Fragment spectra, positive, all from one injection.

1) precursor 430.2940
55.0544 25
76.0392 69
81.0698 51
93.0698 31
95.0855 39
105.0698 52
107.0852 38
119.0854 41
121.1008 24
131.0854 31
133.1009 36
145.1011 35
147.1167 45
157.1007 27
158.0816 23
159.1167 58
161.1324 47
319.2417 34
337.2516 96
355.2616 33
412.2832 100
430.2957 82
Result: Ion formula C26H40NO4+; adduct and structure open. Likely class: Steroids and steroid derivatives. Retention time: 5.3 min.
Annotated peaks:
- 430.2957 = precursor
- 412.2832 = C26H38NO3+ (H2O lost)
- 355.2616 = C24H35O2+ (C2H5NO2 lost)
- 337.2516 = C24H33O+ (C2H7NO3 lost)
- 319.2417 = C24H31+ (C2H9NO4 lost)
- 161.1324 = C12H17+
- 159.1167 = C12H15+
- 158.0816 = C7H12NO3+
- 157.1007 = C12H13+
- 147.1167 = C11H15+
- 145.1011 = C11H13+
- 133.1009 = C10H13+
- 131.0854 = C10H11+
- 121.1008 = C9H13+
- 119.0854 = C9H11+
- 107.0852 = C8H11+
- 105.0698 = C8H9+
- 95.0855 = C7H11+
- 93.0698 = C7H9+
- 81.0698 = C6H9+
- 76.0392 = C2H6NO2+
- 55.0544 = C4H7+

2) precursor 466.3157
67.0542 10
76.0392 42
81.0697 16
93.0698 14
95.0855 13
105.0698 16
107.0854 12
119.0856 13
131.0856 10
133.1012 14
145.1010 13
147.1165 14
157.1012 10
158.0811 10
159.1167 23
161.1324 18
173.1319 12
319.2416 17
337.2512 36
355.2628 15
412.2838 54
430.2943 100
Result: Level 2: glycocholic acid | C26H43NO6 | [M+H]+ | CC(CCC(=O)NCC(=O)O)C1CCC2C3C(O)CC4CC(O)CCC4(C)C3CC(O)C12C The isomer glycohyocholic acid (CC(CCC(=O)NCC(=O)O)C1CCC2C3C(O)C(O)C4CC(O)CCC4(C)C3CCC12C) fits about as well. Retention time: 5.3 min.
Annotated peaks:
- 430.2943 = C26H40NO4+ (2 H2O lost)
- 412.2838 = C26H38NO3+ (3 H2O lost)
- 337.2512 = C24H33O+ (C2H11NO5 lost)
- 319.2416 = C24H31+ (C2H13NO6 lost)
- 173.1319 = C13H17+
- 161.1324 = C12H17+
- 159.1167 = C12H15+
- 158.0811 = C7H12NO3+
- 157.1012 = C12H13+
- 147.1165 = C11H15+
- 145.1010 = C11H13+
- 133.1012 = C10H13+
- 131.0856 = C10H11+
- 119.0856 = C9H11+
- 107.0854 = C8H11+
- 105.0698 = C8H9+
- 95.0855 = C7H11+
- 93.0698 = C7H9+
- 81.0697 = C6H9+
- 76.0392 = C2H6NO2+
- 67.0542 = C5H7+

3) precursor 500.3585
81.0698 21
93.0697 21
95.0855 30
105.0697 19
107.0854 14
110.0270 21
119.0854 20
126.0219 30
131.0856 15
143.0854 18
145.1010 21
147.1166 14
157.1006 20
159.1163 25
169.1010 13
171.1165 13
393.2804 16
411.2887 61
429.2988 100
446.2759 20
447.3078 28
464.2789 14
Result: Ion C27H50NO7+, likely [M+NH4]+ of C27H46O7; structure open. Retention time: 5.2 min.
Possible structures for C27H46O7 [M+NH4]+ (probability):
- 0.08 CC(CCC(O)C(C)C(=O)O)C1CCC2C3C(O)C(O)C4CC(O)CCC4(C)C3CC(O)C12C
- 0.03 CC(CCC(O)C(C)C(=O)O)C1CCC2C3C(O)CC4CC(O)CC(O)C4(C)C3CC(O)C12C
- 0.89 not listed
Annotated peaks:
- 429.2988 = C27H41O4+ (H9NO3 lost)
- 411.2887 = C27H39O3+ (H11NO4 lost)
- 171.1165 = C13H15+
- 169.1010 = C13H13+
- 159.1163 = C12H15+
- 157.1006 = C12H13+
- 147.1166 = C11H15+
- 145.1010 = C11H13+
- 143.0854 = C11H11+
- 131.0856 = C10H11+
- 119.0854 = C9H11+
- 107.0854 = C8H11+
- 105.0697 = C8H9+
- 95.0855 = C7H11+
- 93.0697 = C7H9+
- 81.0698 = C6H9+

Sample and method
Species: Mus musculus
MS platform: Q Exactive
Preparation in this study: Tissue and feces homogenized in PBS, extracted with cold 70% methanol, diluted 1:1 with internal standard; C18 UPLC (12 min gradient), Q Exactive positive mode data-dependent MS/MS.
Material: gallbladder
Extract: 70% methanol
Genotype: Baat knockout
Study: BAAT knockout mouse metabolome
